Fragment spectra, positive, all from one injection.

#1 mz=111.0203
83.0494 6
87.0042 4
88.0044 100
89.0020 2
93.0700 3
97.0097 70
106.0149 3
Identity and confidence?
Not annotated. Retention time: 558 s.

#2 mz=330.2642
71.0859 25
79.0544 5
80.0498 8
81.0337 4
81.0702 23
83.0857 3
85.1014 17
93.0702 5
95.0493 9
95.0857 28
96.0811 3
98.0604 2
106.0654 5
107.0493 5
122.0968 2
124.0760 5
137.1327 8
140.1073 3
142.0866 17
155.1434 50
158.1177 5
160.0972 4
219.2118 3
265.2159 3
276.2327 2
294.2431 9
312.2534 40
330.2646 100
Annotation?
Fragment formulas: 312.2534 C18H34NO3+, 155.1434 C10H19O+, 95.0857 C7H11+, 71.0859 C5H11+. Likely formula C18H35NO4 ([M+H]+, ion C18H36NO4+). Confidence 0.95. Retention time: 552 s.

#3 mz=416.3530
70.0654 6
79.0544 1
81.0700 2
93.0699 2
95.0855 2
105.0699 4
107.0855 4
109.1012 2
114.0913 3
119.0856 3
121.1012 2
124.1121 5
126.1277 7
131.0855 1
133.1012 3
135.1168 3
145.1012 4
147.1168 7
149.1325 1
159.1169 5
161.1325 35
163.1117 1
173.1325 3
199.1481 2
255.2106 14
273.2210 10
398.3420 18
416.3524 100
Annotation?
C27H45NO2, seen as [M+H]+. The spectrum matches Tomatidine, CC1CCC2(NC1)OC1CC3C4CCC5CC(O)CCC5(C)C4CCC3(C)C1C2C (MSI level 2). Retention time: 559 s.

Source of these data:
Study organism: Solanum lycopersicum
MS platform: Q Exactive
Study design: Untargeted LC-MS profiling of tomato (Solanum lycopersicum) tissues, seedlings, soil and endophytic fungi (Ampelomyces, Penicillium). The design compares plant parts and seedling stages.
Material: soil
Method: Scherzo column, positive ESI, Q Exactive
Extract: methanol-water (1:1)
Dataset: Tomato Endophyte Positive Mode
MassIVE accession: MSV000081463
